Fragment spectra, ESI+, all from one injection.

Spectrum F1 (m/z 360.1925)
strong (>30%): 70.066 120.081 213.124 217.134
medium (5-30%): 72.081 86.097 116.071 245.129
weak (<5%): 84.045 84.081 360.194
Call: Ion formula C19H26N3O4+; adduct and structure open. Likely class: Polypeptides. Eluted at 163 s.
Fragment ions: 360.194 C19H26N3O4+ (precursor); 245.129 C14H17N2O2+; 217.134 C13H17N2O+; 213.124 C10H17N2O3+; 120.081 C8H10N+; 116.071 C5H10NO2+; 86.097 C5H12N+; 72.081 C4H10N+; 70.066 C4H8N+

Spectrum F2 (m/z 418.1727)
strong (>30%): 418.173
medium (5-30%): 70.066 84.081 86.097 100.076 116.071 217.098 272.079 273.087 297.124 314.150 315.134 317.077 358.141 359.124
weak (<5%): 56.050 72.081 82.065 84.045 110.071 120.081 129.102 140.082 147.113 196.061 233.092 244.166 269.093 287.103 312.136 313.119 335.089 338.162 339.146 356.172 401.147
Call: C19H24N5O6+; most likely C19H23N5O6 as [M+H]+. No structure assigned. Eluted at 154 s.
Fragment ions: 418.173 C19H24N5O6+ (precursor); 401.147 C19H21N4O6+ (loss of NH3); 359.124 C18H19N2O6+ (loss of CH5N3); 358.141 C18H20N3O5+ (loss of CH4N2O); 356.172 C18H22N5O3+ (loss of CH2O3); 339.146 C18H19N4O3+ (loss of CH5NO3); 317.077 C15H13N2O6+; 315.134 C17H19N2O4+; 314.150 C17H20N3O3+; 313.119 C17H17N2O4+; 312.136 C17H18N3O3+; 297.124 C17H17N2O3+; 287.103 C15H15N2O4+; 273.087 C14H13N2O4+; 272.079 C14H12N2O4+•; 269.093 C15H13N2O3+; 233.092 C12H13N2O3+; 217.098 C12H13N2O2+; 196.061 C9H10NO4+; 147.113 C6H15N2O2+; 140.082 C6H10N3O+; 129.102 C6H13N2O+; 120.081 C8H10N+; 116.071 C5H10NO2+; 110.071 C5H8N3+; 100.076 C5H10NO+; 86.097 C5H12N+; 84.081 C5H10N+; 84.045 C4H6NO+; 82.065 C5H8N+; 72.081 C4H10N+; 70.066 C4H8N+; 56.050 C3H6N+

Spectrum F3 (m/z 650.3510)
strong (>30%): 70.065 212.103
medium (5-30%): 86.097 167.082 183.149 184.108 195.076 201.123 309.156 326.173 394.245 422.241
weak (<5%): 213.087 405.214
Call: C30H48N7O9+; most likely C30H47N7O9 as [M+H]+. No structure assigned. Eluted at 172 s.
Fragment ions: 326.173 C16H20N7O+; 212.103 C9H14N3O3+; 201.123 C9H17N2O3+; 195.076 C9H11N2O3+; 184.108 C8H14N3O2+; 183.149 C10H19N2O+; 167.082 C8H11N2O2+; 86.097 C5H12N+; 70.065 C4H8N+

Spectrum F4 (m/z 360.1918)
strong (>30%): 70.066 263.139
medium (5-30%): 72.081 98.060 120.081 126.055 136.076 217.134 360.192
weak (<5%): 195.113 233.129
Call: Ion formula C19H26N3O4+; adduct and structure open. Likely class: Polypeptides. Eluted at 185 s.
Fragment ions: 360.192 C19H26N3O4+ (precursor); 263.139 C14H19N2O3+ (loss of C5H7NO); 217.134 C13H17N2O+; 136.076 C8H10NO+; 126.055 C6H8NO2+; 120.081 C8H10N+; 98.060 C5H8NO+; 72.081 C4H10N+; 70.066 C4H8N+

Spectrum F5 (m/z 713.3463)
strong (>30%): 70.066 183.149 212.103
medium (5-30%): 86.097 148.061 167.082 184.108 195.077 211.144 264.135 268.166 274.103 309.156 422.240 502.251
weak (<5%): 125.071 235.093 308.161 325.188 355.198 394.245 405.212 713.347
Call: C30H49N8O12+; most likely C30H48N8O12 as [M+H]+. No structure assigned. Eluted at 171 s.
Fragment ions: 713.347 C30H49N8O12+ (precursor); 502.251 C21H36N5O9+; 309.156 C14H21N4O4+; 308.161 C15H22N3O4+; 274.103 C10H16N3O6+; 268.166 C13H22N3O3+; 264.135 C13H18N3O3+; 235.093 C8H15N2O6+; 212.103 C9H14N3O3+; 211.144 C11H19N2O2+; 195.077 C9H11N2O3+; 184.108 C8H14N3O2+; 183.149 C10H19N2O+; 167.082 C8H11N2O2+; 148.061 C5H10NO4+; 125.071 C6H9N2O+; 86.097 C5H12N+; 70.066 C4H8N+

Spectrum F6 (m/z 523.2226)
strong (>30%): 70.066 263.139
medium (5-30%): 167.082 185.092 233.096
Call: Ion formula C24H35N4O7S+; adduct and structure open. Likely class: Carboxylic acids and derivatives. Eluted at 178 s.
Fragment ions: 263.139 C14H19N2O3+; 185.092 C8H13N2O3+; 167.082 C8H11N2O2+; 70.066 C4H8N+

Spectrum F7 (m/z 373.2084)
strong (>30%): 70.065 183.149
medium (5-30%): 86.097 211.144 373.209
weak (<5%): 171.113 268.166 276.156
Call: Ion formula C16H29N4O6+; adduct and structure open. Likely class: Polypeptides. Eluted at 167 s.
Fragment ions: 373.209 C16H29N4O6+ (precursor); 211.144 C11H19N2O2+; 183.149 C10H19N2O+; 171.113 C8H15N2O2+; 86.097 C5H12N+; 70.065 C4H8N+

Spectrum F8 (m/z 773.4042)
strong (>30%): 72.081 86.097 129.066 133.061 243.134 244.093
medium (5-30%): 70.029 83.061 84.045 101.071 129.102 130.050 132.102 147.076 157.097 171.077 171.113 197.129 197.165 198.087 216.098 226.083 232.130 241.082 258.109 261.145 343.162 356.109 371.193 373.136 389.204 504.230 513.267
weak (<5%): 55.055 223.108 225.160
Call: C33H57N8O13+; most likely C33H56N8O13 as [M+H]+. No structure assigned. Eluted at 168 s.
Fragment ions: 504.230 C20H34N5O10+; 356.109 C14H18N3O8+; 261.145 C11H21N2O5+; 258.109 C10H16N3O5+; 244.093 C9H14N3O5+; 243.134 C11H19N2O4+; 241.082 C10H13N2O5+; 232.130 C9H18N3O4+; 226.083 C9H12N3O4+; 225.160 C12H21N2O2+; 223.108 C11H15N2O3+; 216.098 C8H14N3O4+; 198.087 C8H12N3O3+; 197.165 C11H21N2O+; 197.129 C10H17N2O2+; 171.113 C8H15N2O2+; 171.077 C7H11N2O3+; 157.097 C7H13N2O2+; 147.076 C5H11N2O3+; 133.061 C4H9N2O3+; 132.102 C6H14NO2+; 130.050 C5H8NO3+; 129.102 C6H13N2O+; 129.066 C5H9N2O2+; 101.071 C4H9N2O+; 86.097 C5H12N+; 84.045 C4H6NO+; 83.061 C4H7N2+; 72.081 C4H10N+; 70.029 C3H4NO+; 55.055 C4H7+

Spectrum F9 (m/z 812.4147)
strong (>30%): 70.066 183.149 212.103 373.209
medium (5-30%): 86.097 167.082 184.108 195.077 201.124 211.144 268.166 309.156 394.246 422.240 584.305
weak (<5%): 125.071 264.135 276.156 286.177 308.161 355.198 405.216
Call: Ion formula C35H58N9O13+; adduct and structure open. Eluted at 169 s.
Fragment ions: 309.156 C14H21N4O4+; 268.166 C13H22N3O3+; 264.135 C13H18N3O3+; 212.103 C9H14N3O3+; 211.144 C11H19N2O2+; 201.124 C9H17N2O3+; 195.077 C9H11N2O3+; 184.108 C8H14N3O2+; 183.149 C10H19N2O+; 167.082 C8H11N2O2+; 86.097 C5H12N+; 70.066 C4H8N+

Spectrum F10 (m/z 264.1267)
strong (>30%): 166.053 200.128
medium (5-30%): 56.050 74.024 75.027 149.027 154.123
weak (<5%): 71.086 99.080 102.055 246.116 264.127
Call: C11H22NO4S+; most likely C11H21NO4S as [M+H]+. No structure assigned. Likely class: Carboxylic acids and derivatives. Eluted at 150 s.
Fragment ions: 264.127 C11H22NO4S+ (precursor); 200.128 C10H18NO3+ (loss of CH4OS); 166.053 C5H12NO3S+ (loss of C6H10O); 154.123 C9H16NO+; 149.027 C5H9O3S+; 102.055 C4H8NO2+; 99.080 C6H11O+; 75.027 C3H7S+; 74.024 C2H4NO2+; 71.086 C5H11+; 56.050 C3H6N+

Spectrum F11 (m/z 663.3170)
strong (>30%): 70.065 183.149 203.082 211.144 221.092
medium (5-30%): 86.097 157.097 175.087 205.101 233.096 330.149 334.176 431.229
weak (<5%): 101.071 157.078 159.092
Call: C31H47N6O8S+; most likely C31H46N6O8S as [M+H]+. No structure assigned. Eluted at 176 s.
Fragment ions: 334.176 C17H24N3O4+; 221.092 C11H13N2O3+; 211.144 C11H19N2O2+; 203.082 C11H11N2O2+; 183.149 C10H19N2O+; 175.087 C10H11N2O+; 159.092 C10H11N2+; 157.097 C7H13N2O2+; 101.071 C4H9N2O+; 86.097 C5H12N+; 70.065 C4H8N+

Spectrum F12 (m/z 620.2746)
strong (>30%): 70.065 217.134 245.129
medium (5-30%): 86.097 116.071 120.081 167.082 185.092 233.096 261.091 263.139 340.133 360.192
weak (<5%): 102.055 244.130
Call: C29H42N5O8S+; most likely C29H41N5O8S as [M+H]+. No structure assigned. Likely class: Polypeptides. Eluted at 187 s.
Candidates for C29H41N5O8S [M+H]+, with the chance of each: CSCCC(NC(=O)C(N)CCC(=O)O)C(=O)N1CCCC1C(=O)NC(Cc1ccccc1)C(=O)N1CCCC1C(=O)O (in silico) (0.23); not listed (0.77)
Fragment ions: 263.139 C14H19N2O3+; 245.129 C14H17N2O2+; 217.134 C13H17N2O+; 185.092 C8H13N2O3+; 167.082 C8H11N2O2+; 120.081 C8H10N+; 116.071 C5H10NO2+; 86.097 C5H12N+; 70.065 C4H8N+

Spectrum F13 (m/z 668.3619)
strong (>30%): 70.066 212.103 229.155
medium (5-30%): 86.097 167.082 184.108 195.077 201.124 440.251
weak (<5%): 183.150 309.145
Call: C30H50N7O10+; most likely C30H49N7O10 as [M+H]+. No structure assigned. Eluted at 177 s.
Fragment ions: 229.155 C11H21N2O3+; 212.103 C9H14N3O3+; 201.124 C9H17N2O3+; 195.077 C9H11N2O3+; 184.108 C8H14N3O2+; 167.082 C8H11N2O2+; 86.097 C5H12N+; 70.066 C4H8N+

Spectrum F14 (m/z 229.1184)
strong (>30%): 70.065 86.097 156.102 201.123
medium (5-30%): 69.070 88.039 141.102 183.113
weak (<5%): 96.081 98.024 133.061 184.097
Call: Ion formula C10H17N2O4+; adduct and structure open. Likely class: Carboxylic acids and derivatives. Eluted at 171 s.
Candidates, with the chance of each: CC(C)CC1NC(=O)C(CC(=O)O)NC1=O as [M+H]+ (0.08); Asp-Ile, CCC(C)C(NC(=O)C(N)CC(=O)O)C(=O)O as [M+H-H2O]+ (0.05); aspartylleucine, CC(C)CC(NC(=O)C(N)CC(=O)O)C(=O)O as [M+H-H2O]+ (0.04); not listed (0.83)
Fragment ions: 201.123 C9H17N2O3+ (loss of CO); 184.097 C9H14NO3+ (loss of CH3NO); 183.113 C9H15N2O2+ (loss of CH2O2); 156.102 C8H14NO2+ (loss of C2H3NO2); 141.102 C7H13N2O+ (loss of C3H4O3); 133.061 C4H9N2O3+ (loss of C6H8O); 98.024 C4H4NO2+; 88.039 C3H6NO2+; 86.097 C5H12N+; 70.065 C4H8N+; 69.070 C5H9+

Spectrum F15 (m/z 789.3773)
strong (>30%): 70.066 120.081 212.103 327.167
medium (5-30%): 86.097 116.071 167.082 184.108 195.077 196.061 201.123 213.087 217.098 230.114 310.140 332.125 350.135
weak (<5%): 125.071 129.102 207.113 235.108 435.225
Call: C36H53N8O12+; most likely C36H52N8O12 as [M+H]+. No structure assigned. Eluted at 167 s.
Fragment ions: 332.125 C16H18N3O5+; 310.140 C14H20N3O5+; 230.114 C9H16N3O4+; 217.098 C12H13N2O2+; 213.087 C9H13N2O4+; 212.103 C9H14N3O3+; 201.123 C9H17N2O3+; 196.061 C9H10NO4+; 195.077 C9H11N2O3+; 184.108 C8H14N3O2+; 167.082 C8H11N2O2+; 120.081 C8H10N+; 116.071 C5H10NO2+; 86.097 C5H12N+; 70.066 C4H8N+

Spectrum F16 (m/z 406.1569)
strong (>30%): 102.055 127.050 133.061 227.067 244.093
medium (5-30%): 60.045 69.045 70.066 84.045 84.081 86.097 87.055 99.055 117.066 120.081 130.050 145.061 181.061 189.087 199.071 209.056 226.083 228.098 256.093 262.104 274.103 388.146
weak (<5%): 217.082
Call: C14H24N5O9+; most likely C14H23N5O9 as [M+H]+. No structure assigned. Likely class: Polypeptides. Eluted at 185 s.
Candidates for C14H23N5O9 [M+H]+, with the chance of each: NCC(=O)NC(CO)C(=O)NC(CCC(=O)O)C(=O)NC(CC(N)=O)C(=O)O (in silico) (0.20); not listed (0.80)
Fragment ions: 388.146 C14H22N5O8+ (loss of H2O); 274.103 C10H16N3O6+; 262.104 C9H16N3O6+; 256.093 C10H14N3O5+; 244.093 C9H14N3O5+; 228.098 C9H14N3O4+; 227.067 C9H11N2O5+; 226.083 C9H12N3O4+; 217.082 C8H13N2O5+; 209.056 C9H9N2O4+; 199.071 C8H11N2O4+; 189.087 C7H13N2O4+; 181.061 C8H9N2O3+; 145.061 C5H9N2O3+; 133.061 C4H9N2O3+; 130.050 C5H8NO3+; 127.050 C5H7N2O2+; 120.081 C8H10N+; 117.066 C4H9N2O2+; 102.055 C4H8NO2+; 99.055 C4H7N2O+; 87.055 C3H7N2O+; 86.097 C5H12N+; 84.081 C5H10N+; 84.045 C4H6NO+; 70.066 C4H8N+; 69.045 C3H5N2+; 60.045 C2H6NO+

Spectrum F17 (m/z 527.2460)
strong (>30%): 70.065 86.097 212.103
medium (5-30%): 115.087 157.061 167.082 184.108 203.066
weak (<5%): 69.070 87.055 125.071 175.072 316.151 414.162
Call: C22H35N6O9+; most likely C22H34N6O9 as [M+H]+. No structure assigned. Eluted at 166 s.
Fragment ions: 414.162 C16H24N5O8+; 212.103 C9H14N3O3+; 203.066 C7H11N2O5+; 184.108 C8H14N3O2+; 175.072 C6H11N2O4+; 167.082 C8H11N2O2+; 157.061 C6H9N2O3+; 125.071 C6H9N2O+; 115.087 C5H11N2O+; 87.055 C3H7N2O+; 86.097 C5H12N+; 70.065 C4H8N+

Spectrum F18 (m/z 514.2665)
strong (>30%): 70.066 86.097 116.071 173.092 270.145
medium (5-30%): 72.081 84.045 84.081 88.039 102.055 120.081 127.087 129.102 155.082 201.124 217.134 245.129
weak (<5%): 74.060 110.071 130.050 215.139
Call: Ion formula C26H36N5O6+; adduct and structure open. Eluted at 159 s.
Fragment ions: 270.145 C12H20N3O4+; 245.129 C14H17N2O2+; 217.134 C13H17N2O+; 201.124 C9H17N2O3+; 173.092 C7H13N2O3+; 155.082 C7H11N2O2+; 130.050 C5H8NO3+; 129.102 C6H13N2O+; 127.087 C6H11N2O+; 120.081 C8H10N+; 116.071 C5H10NO2+; 110.071 C5H8N3+; 102.055 C4H8NO2+; 88.039 C3H6NO2+; 86.097 C5H12N+; 84.081 C5H10N+; 84.045 C4H6NO+; 74.060 C3H8NO+; 72.081 C4H10N+; 70.066 C4H8N+

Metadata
Organism listed for the study: Bacteria
Acquired on: Q Exactive
Study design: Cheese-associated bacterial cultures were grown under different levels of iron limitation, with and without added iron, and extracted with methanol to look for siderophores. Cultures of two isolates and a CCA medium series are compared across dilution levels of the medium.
Strain: JB182
Data set: Cheese culture extracts 20190516
Tags: cheese, bacteria, siderophore
Repository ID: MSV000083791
